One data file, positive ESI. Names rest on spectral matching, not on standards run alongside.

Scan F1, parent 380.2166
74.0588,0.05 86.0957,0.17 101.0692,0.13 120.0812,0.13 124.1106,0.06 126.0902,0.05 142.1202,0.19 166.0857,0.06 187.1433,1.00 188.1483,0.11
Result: Ion C19H30N3O5+, likely [M+H]+ of C19H29N3O5; structure open. Class: Polypeptides. Confidence 0.96. Eluted at 3.1 min.
Annotated peaks: m/z 74.0588 C3H8NO+; m/z 86.0957 C5H12N+; m/z 101.0692 C4H9N2O+; m/z 120.0812 C8H10N+; m/z 124.1106 C8H14N+; m/z 126.0902 C7H12NO+; m/z 166.0857 C9H12NO2+; m/z 187.1433 C9H19N2O2+
Candidates for C19H29N3O5 [M+H]+, with the chance of each: Thr-Ile-Phe, CCC(C)C(NC(=O)C(N)C(C)O)C(=O)NC(Cc1ccccc1)C(=O)O 0.44; Thr-Leu-Phe, CC(C)CC(NC(=O)C(N)C(C)O)C(=O)NC(Cc1ccccc1)C(=O)O 0.07; other 0.49

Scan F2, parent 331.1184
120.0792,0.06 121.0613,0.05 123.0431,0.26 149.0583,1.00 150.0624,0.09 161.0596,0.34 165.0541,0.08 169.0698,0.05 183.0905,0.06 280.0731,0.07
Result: Ion C18H19O6+, likely [M+H]+ of C18H18O6; structure open. Class: Furanoid lignans. Confidence 0.93. Eluted at 3.2 min.
Annotated peaks: m/z 123.0431 C7H7O2+; m/z 149.0583 C9H9O2+; m/z 161.0596 C10H9O2+; m/z 165.0541 C9H9O3+
Candidates for C18H18O6 [M+H]+, with the chance of each: 3,4-bis[(3,4-dihydroxyphenyl)methyl]oxolan-2-one, O=C1OCC(Cc2ccc(O)c(O)c2)C1Cc1ccc(O)c(O)c1 0.13; O=C1OCC(Cc2cc(O)cc(O)c2)C1Cc1cc(O)cc(O)c1 (in silico) 0.06; other 0.81

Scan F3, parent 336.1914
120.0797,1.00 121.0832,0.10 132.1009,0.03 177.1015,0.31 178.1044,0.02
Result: Ion C17H26N3O4+, likely [M+H]+ of C17H25N3O4; structure open. Confidence 0.98. Eluted at 3.2 min.
Annotated peaks: m/z 120.0797 C8H10N+; m/z 177.1015 C10H13N2O+
Candidates for C17H25N3O4 [M+H]+, with the chance of each: Gly-Phe-Leu, CC(C)CC(NC(=O)C(Cc1ccccc1)NC(=O)CN)C(=O)O 0.20; Gly-Phe-Ile, CCC(C)C(NC(=O)C(Cc1ccccc1)NC(=O)CN)C(=O)O 0.06; Phe-Gly-Leu, CC(C)CC(NC(=O)CNC(=O)C(N)Cc1ccccc1)C(=O)O 0.03; other 0.71

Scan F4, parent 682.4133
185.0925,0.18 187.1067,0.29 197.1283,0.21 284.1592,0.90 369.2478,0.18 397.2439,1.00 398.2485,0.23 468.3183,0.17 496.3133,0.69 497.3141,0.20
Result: Ion C32H56N7O9+, likely [M+H]+ of C32H55N7O9; structure open. Class: Polypeptides. Confidence 0.97. Eluted at 3.2 min.
Annotated peaks: m/z 185.0925 C11H11N3+•; m/z 187.1067 C8H15N2O3+; m/z 197.1283 C10H17N2O2+

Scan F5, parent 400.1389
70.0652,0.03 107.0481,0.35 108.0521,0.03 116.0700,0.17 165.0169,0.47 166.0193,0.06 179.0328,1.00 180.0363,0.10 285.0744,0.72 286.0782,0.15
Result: Ion C21H22NO7+, likely [M+H]+ of C21H21NO7; structure open. Confidence 0.96. Eluted at 3.3 min.
Annotated peaks: m/z 107.0481 C7H7O+; m/z 116.0700 C5H10NO2+; m/z 165.0169 C8H5O4+; m/z 179.0328 C9H7O4+; m/z 285.0744 C16H13O5+

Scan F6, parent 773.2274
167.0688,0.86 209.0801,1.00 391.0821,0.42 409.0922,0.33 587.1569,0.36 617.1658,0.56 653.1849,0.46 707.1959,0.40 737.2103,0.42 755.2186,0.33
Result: Ion C37H41O18+, likely [M+H]+ of C37H40O18; structure open. Confidence 0.99. Eluted at 3.5 min.
Annotated peaks: m/z 167.0688 C9H11O3+; m/z 209.0801 C11H13O4+; m/z 391.0821 C15H19O12+; m/z 587.1569 C25H31O16+; m/z 617.1658 C26H33O17+; m/z 653.1849 C33H33O14+; m/z 707.1959 C36H35O15+; m/z 755.2186 C37H39O17+
Candidates for C37H40O18 [M+H]+, with the chance of each: COc1cc(CCC(=O)OC2C(c3c(O)c(C4OC(CO)C(O)C(O)C4O)c(O)c4c(=O)cc(-c5ccc(O)cc5)oc34)OCC(O)C2O)cc(OC)c1O (in silico) 0.13; COc1cc(CCC(=O)OC2C(c3c(O)c(C4OCC(O)C(O)C4O)c(O)c4c(=O)cc(-c5ccc(O)cc5)oc34)OC(CO)C(O)C2O)cc(OC)c1O (in silico) 0.04; other 0.83

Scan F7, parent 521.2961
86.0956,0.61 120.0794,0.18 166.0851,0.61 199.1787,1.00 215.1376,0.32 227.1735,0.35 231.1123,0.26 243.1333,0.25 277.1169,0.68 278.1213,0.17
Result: Ion C26H41N4O7+, likely [M+H]+ of C26H40N4O7; structure open. Confidence 0.97. Eluted at 3.6 min.
Annotated peaks: m/z 86.0956 C5H12N+; m/z 120.0794 C8H10N+; m/z 166.0851 C9H12NO2+; m/z 199.1787 C11H23N2O+; m/z 215.1376 C10H19N2O3+; m/z 227.1735 C12H23N2O2+; m/z 231.1123 C13H15N2O2+; m/z 243.1333 C11H19N2O4+; m/z 277.1169 C14H17N2O4+
Candidates for C26H40N4O7 [M+H]+, with the chance of each: CCC(C)C(N)C(=O)NC(C(=O)NC(CCC(=O)O)C(=O)NC(Cc1ccccc1)C(=O)O)C(C)CC (in silico) 0.11; CCC(C)C(N)C(=O)NC(CC(C)C)C(=O)NC(CCC(=O)O)C(=O)NC(Cc1ccccc1)C(=O)O (in silico) 0.04; CCC(C)C(NC(=O)C(N)CC(C)C)C(=O)NC(CCC(=O)O)C(=O)NC(Cc1ccccc1)C(=O)O (in silico) 0.04; other 0.81

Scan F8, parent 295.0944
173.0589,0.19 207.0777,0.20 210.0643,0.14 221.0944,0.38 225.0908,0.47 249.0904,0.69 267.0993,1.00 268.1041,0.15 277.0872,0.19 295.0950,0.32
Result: Ion formula C18H15O4+; adduct and structure open. Confidence 1.00. Eluted at 3.6 min.
Annotated peaks: m/z 173.0589 C11H9O2+; m/z 207.0777 C15H11O+; m/z 221.0944 C16H13O+; m/z 225.0908 C15H13O2+; m/z 249.0904 C17H13O2+; m/z 267.0993 C17H15O3+; m/z 295.0950 C18H15O4+ (precursor)

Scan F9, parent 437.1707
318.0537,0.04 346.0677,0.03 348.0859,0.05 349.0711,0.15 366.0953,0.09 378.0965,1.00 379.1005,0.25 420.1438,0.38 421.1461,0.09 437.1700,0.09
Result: Precursor ion composition C24H25N2O6+; no structure assigned. Eluted at 3.7 min.
Annotated peaks: m/z 348.0859 C20H14NO5+; m/z 366.0953 C20H16NO6+; m/z 378.0965 C21H16NO6+; m/z 420.1438 C24H22NO6+; m/z 437.1700 C24H25N2O6+ (precursor)

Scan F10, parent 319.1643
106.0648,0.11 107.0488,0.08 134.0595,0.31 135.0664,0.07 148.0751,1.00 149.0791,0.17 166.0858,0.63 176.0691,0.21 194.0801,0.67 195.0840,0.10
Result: Ion C17H23N2O4+, likely [M+H]+ of C17H22N2O4; structure open. Confidence 0.87. Eluted at 3.8 min.
Annotated peaks: m/z 106.0648 C7H8N+; m/z 107.0488 C7H7O+; m/z 134.0595 C8H8NO+; m/z 148.0751 C9H10NO+; m/z 166.0858 C9H12NO2+; m/z 176.0691 C10H10NO2+; m/z 194.0801 C10H12NO3+

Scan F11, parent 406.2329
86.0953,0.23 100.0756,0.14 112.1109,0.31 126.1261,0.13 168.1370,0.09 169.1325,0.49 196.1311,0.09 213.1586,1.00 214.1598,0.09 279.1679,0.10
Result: Ion C21H32N3O5+, likely [M+H]+ of C21H31N3O5; structure open. Confidence 0.93. Eluted at 3.8 min.
Annotated peaks: m/z 86.0953 C5H12N+; m/z 100.0756 C5H10NO+; m/z 112.1109 C7H14N+; m/z 126.1261 C8H16N+; m/z 168.1370 C10H18NO+; m/z 169.1325 C9H17N2O+; m/z 196.1311 C11H18NO2+; m/z 213.1586 C11H21N2O2+; m/z 279.1679 C15H23N2O3+

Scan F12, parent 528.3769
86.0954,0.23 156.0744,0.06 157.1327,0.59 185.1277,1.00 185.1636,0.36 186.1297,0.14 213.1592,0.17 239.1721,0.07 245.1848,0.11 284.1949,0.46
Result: Ion C26H50N5O6+, likely [M+H]+ of C26H49N5O6; structure open. Confidence 0.97. Eluted at 3.8 min.
Annotated peaks: m/z 86.0954 C5H12N+; m/z 157.1327 C8H17N2O+; m/z 185.1277 C9H17N2O2+; m/z 185.1636 C10H21N2O+; m/z 213.1592 C11H21N2O2+; m/z 245.1848 C12H25N2O3+; m/z 284.1949 C14H26N3O3+

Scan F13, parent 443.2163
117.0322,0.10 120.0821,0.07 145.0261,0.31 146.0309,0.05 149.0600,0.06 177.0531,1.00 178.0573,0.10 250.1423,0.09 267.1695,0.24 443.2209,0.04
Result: Ion formula C24H31N2O6+; adduct and structure open. Class: Cinnamic acids and derivatives. Confidence 0.95. Eluted at 3.9 min.
Annotated peaks: m/z 117.0322 C8H5O+; m/z 177.0531 C10H9O3+; m/z 250.1423 C14H20NO3+; m/z 267.1695 C14H23N2O3+

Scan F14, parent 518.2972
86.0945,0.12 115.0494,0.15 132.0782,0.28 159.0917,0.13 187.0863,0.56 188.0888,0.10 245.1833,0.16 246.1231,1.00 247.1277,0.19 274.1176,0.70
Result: Ion formula C26H40N5O6+; adduct and structure open. Class: Polypeptides. Confidence 1.00. Eluted at 3.9 min.
Annotated peaks: m/z 115.0494 C4H7N2O2+; m/z 159.0917 C10H11N2+; m/z 187.0863 C11H11N2O+; m/z 245.1833 C12H25N2O3+; m/z 246.1231 C13H16N3O2+; m/z 274.1176 C14H16N3O3+

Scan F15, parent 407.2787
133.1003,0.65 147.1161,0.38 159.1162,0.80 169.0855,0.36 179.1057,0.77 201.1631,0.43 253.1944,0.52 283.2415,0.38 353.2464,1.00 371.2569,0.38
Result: Ion C24H39O5+, likely [M+H]+ of C24H38O5; structure open. Class: Steroids and steroid derivatives. Confidence 0.98. Eluted at 4.1 min.
Annotated peaks: m/z 133.1003 C10H13+; m/z 147.1161 C11H15+; m/z 159.1162 C12H15+; m/z 169.0855 C9H13O3+; m/z 179.1057 C11H15O2+; m/z 201.1631 C15H21+; m/z 283.2415 C21H31+; m/z 353.2464 C24H33O2+; m/z 371.2569 C24H35O3+

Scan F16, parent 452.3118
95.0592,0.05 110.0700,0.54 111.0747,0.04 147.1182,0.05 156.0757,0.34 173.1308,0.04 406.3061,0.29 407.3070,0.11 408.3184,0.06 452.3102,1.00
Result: Ion C24H42N3O5+, likely [M+H]+ of C24H41N3O5; structure open. Class: Carboxylic acids and derivatives. Confidence 0.92. Eluted at 4.3 min.
Annotated peaks: m/z 95.0592 C5H7N2+; m/z 110.0700 C5H8N3+; m/z 156.0757 C6H10N3O2+; m/z 173.1308 C13H17+; m/z 406.3061 C23H40N3O3+; m/z 408.3184 C23H42N3O3+; m/z 452.3102 C24H42N3O5+ (precursor)
Candidates for C24H41N3O5 [M+H]+, with the chance of each: O=C(O)CCCCCCCCCCCCCCCCC(=O)NC(Cc1cnc[nH]1)C(=O)O (in silico) 0.12; O=C(CCCCCCCC1OC1CCCCCCCCO)NC(Cc1cnc[nH]1)C(=O)O (in silico) 0.04; other 0.84

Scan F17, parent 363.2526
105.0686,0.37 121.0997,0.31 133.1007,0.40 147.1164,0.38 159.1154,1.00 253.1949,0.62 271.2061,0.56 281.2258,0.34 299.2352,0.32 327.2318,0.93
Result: Ion C22H35O4+, likely [M+H]+ of C22H34O4; structure open. Class: Steroids and steroid derivatives. Confidence 0.83. Eluted at 4.4 min.
Annotated peaks: m/z 105.0686 C8H9+; m/z 121.0997 C9H13+; m/z 133.1007 C10H13+; m/z 147.1164 C11H15+; m/z 159.1154 C12H15+; m/z 253.1949 C19H25+; m/z 281.2258 C21H29+; m/z 299.2352 C21H31O+; m/z 327.2318 C22H31O2+
Candidates, with the chance of each: Dinorhyocholic acid, CC(C(=O)O)C1CCC2C3C(O)C(O)C4CC(O)CCC4(C)C3CCC12C as [M+H-H2O]+ 0.12; CC1C(=O)OC2CC3C4CCC5CC(O)C(O)CC5(C)C4CCC3(C)C21 as [M+H]+ 0.09; CC(C(=O)O)C1CCC2C3CCC4CC(O)CCC4(C)C3C(=O)CC12C as [M+H]+ 0.08; Dinoravicholic acid, CC(C(=O)O)C1C(O)CC2C3C(O)CC4CC(O)CCC4(C)C3CCC21C as [M+H-H2O]+ 0.07; other 0.64

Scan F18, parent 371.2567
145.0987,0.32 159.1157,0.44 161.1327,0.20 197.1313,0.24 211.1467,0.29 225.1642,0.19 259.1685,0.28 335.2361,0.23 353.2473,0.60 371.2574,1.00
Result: Ion C24H35O3+, likely [M+H-2H2O]+ of C24H38O5; structure open. Class: Steroids and steroid derivatives. Confidence 0.92. Eluted at 4.4 min.
Annotated peaks: m/z 159.1157 C12H15+; m/z 197.1313 C15H17+; m/z 211.1467 C16H19+; m/z 259.1685 C17H23O2+; m/z 335.2361 C24H31O+; m/z 353.2473 C24H33O2+; m/z 371.2574 C24H35O3+ (precursor)
Candidates for C24H38O5 [M+H-2H2O]+, with the chance of each: 3beta,7alpha,12alpha-Trihydroxychol-5-en-24-oic Acid, CC(CCC(=O)O)C1CCC2C3C(O)C=C4CC(O)CCC4(C)C3CC(O)C12C 0.22; other 0.78

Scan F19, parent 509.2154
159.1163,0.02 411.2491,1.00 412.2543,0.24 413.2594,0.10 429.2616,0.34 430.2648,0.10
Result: Ion C24H38NaO8S+, likely [M+Na]+ of C24H38O8S; structure open. Class: Steroids and steroid derivatives. Confidence 0.99. Eluted at 4.5 min.
Annotated peaks: m/z 411.2491 C24H36NaO4+
Candidates for C24H38O8S [M+Na]+, with the chance of each: CC(CCC(=O)O)C1CCC2C3C(O)CC4CC(OS(=O)(=O)O)CCC4(C)C3CC(=O)C12C (in silico) 0.13; CC(CCC(=O)O)C1CCC2C3C(OS(=O)(=O)O)CC4CC(=O)CCC4(C)C3CC(O)C12C 0.13; CC(CCC(=O)O)C1CCC2C3C(=O)CC4CC(O)CCC4(C)C3CC(OS(=O)(=O)O)C12C (in silico) 0.03; other 0.71

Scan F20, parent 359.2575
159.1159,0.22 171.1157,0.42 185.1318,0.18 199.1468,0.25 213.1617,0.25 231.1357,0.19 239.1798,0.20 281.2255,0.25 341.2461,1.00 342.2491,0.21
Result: [M+H-2H2O]+ of C23H38O5; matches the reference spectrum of CC(CC(=O)O)C1CCC2C3C(O)CC4CC(O)CCC4(C)C3CC(O)C12C. Eluted at 4.8 min.
Annotated peaks: m/z 159.1159 C12H15+; m/z 171.1157 C13H15+; m/z 185.1318 C14H17+; m/z 199.1468 C15H19+; m/z 213.1617 C16H21+; m/z 231.1357 C15H19O2+; m/z 281.2255 C21H29+; m/z 341.2461 C23H33O2+

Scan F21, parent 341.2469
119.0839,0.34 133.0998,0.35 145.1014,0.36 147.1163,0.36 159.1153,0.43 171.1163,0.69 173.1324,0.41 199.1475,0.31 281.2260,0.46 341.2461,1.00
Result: Ion formula C23H33O2+; adduct and structure open. Confidence 0.99. Eluted at 4.8 min.
Annotated peaks: m/z 119.0839 C9H11+; m/z 133.0998 C10H13+; m/z 145.1014 C11H13+; m/z 147.1163 C11H15+; m/z 159.1153 C12H15+; m/z 171.1163 C13H15+; m/z 173.1324 C13H17+; m/z 199.1475 C15H19+; m/z 281.2260 C21H29+; m/z 341.2461 C23H33O2+ (precursor)

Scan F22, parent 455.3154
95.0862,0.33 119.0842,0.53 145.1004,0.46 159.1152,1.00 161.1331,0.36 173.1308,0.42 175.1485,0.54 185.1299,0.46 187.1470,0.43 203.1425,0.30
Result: Ion formula C29H43O4+; adduct and structure open. Confidence 0.99. Eluted at 5.2 min.
Annotated peaks: m/z 119.0842 C9H11+; m/z 145.1004 C11H13+; m/z 159.1152 C12H15+; m/z 173.1308 C13H17+; m/z 185.1299 C14H17+; m/z 187.1470 C14H19+; m/z 203.1425 C14H19O+

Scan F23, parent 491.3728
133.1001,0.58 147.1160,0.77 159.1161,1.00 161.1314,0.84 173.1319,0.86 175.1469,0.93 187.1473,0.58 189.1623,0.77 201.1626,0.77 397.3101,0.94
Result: Ion C30H51O5+, likely [M+H]+ of C30H50O5; structure open. Class: Prenol lipids. Confidence 0.87. Eluted at 5.4 min.
Annotated peaks: m/z 133.1001 C10H13+; m/z 147.1160 C11H15+; m/z 159.1161 C12H15+; m/z 161.1314 C12H17+; m/z 173.1319 C13H17+; m/z 175.1469 C13H19+; m/z 187.1473 C14H19+; m/z 189.1623 C14H21+; m/z 201.1626 C15H21+; m/z 397.3101 C27H41O2+

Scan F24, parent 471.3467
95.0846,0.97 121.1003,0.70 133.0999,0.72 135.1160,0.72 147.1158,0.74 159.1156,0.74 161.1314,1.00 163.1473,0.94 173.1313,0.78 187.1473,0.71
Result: Ion formula C30H47O4+; adduct and structure open. Confidence 1.00. Eluted at 5.6 min.
Annotated peaks: m/z 95.0846 C7H11+; m/z 121.1003 C9H13+; m/z 133.0999 C10H13+; m/z 135.1160 C10H15+; m/z 147.1158 C11H15+; m/z 159.1156 C12H15+; m/z 161.1314 C12H17+; m/z 163.1473 C12H19+; m/z 173.1313 C13H17+; m/z 187.1473 C14H19+

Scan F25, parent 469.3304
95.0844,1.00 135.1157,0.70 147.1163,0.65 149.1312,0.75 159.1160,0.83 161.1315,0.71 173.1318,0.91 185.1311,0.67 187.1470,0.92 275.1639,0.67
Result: Ion formula C30H45O4+; adduct and structure open. Confidence 1.00. Eluted at 5.7 min.
Annotated peaks: m/z 95.0844 C7H11+; m/z 135.1157 C10H15+; m/z 147.1163 C11H15+; m/z 149.1312 C11H17+; m/z 159.1160 C12H15+; m/z 161.1315 C12H17+; m/z 173.1318 C13H17+; m/z 185.1311 C14H17+; m/z 187.1470 C14H19+; m/z 275.1639 C17H23O3+

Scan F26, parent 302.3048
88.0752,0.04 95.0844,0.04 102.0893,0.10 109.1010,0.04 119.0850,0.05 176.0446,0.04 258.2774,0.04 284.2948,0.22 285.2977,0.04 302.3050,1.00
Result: Ion formula C18H40NO2+; adduct and structure open. Confidence 1.00. Eluted at 5.8 min.
Annotated peaks: m/z 88.0752 C4H10NO+; m/z 95.0844 C7H11+; m/z 109.1010 C8H13+; m/z 258.2774 C16H36NO+; m/z 284.2948 C18H38NO+; m/z 302.3050 C18H40NO2+ (precursor)

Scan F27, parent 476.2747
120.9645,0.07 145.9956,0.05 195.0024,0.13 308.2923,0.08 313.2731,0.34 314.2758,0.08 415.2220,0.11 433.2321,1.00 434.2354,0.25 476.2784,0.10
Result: Level 3: C21H44NO7P | [M+Na]+ | LPE 16:0 or isomer. Belongs to lysophosphatidylethanolamine. Eluted at 6.4 min.
Annotated peaks: m/z 145.9956 C2H6NNaO3P+; m/z 313.2731 C19H37O3+; m/z 415.2220 C19H37NaO6P+; m/z 433.2321 C19H39NaO7P+

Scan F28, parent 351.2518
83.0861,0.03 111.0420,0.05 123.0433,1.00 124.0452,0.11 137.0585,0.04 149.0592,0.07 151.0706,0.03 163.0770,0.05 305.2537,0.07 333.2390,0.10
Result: Formula C21H34O4 ([M+H]+), rings plus double bonds: 5. No structure assigned. Eluted at 6.4 min.
Annotated peaks: m/z 111.0420 C6H7O2+; m/z 123.0433 C7H7O2+; m/z 137.0585 C8H9O2+; m/z 149.0592 C9H9O2+; m/z 333.2390 C21H33O3+

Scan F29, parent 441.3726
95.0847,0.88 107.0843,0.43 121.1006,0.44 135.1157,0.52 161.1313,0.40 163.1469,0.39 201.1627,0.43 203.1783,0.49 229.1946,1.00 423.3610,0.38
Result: Ion formula C30H49O2+; adduct and structure open. Class: Prenol lipids. Confidence 1.00. Eluted at 7.1 min.
Annotated peaks: m/z 95.0847 C7H11+; m/z 107.0843 C8H11+; m/z 121.1006 C9H13+; m/z 135.1157 C10H15+; m/z 161.1313 C12H17+; m/z 163.1469 C12H19+; m/z 201.1627 C15H21+; m/z 203.1783 C15H23+; m/z 229.1946 C17H25+; m/z 423.3610 C30H47O+

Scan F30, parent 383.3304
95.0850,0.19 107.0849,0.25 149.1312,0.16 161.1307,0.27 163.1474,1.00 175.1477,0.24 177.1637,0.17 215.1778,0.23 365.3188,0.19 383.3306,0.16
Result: Ion formula C27H43O+; adduct and structure open. Confidence 1.00. Eluted at 7.3 min.
Annotated peaks: m/z 95.0850 C7H11+; m/z 107.0849 C8H11+; m/z 149.1312 C11H17+; m/z 161.1307 C12H17+; m/z 163.1474 C12H19+; m/z 175.1477 C13H19+; m/z 177.1637 C13H21+; m/z 215.1778 C16H23+; m/z 365.3188 C27H41+; m/z 383.3306 C27H43O+ (precursor)

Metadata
Organism: Mus musculus
Mass spectrometer: maXis
Health: healthy
Sex: female
Method: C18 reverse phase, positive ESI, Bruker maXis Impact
Time: day 10
Extract: 50% methanol
Material: feces
Treatment: Salmonella infection
Title: SEED - Mouse Fecal Samples
MassIVE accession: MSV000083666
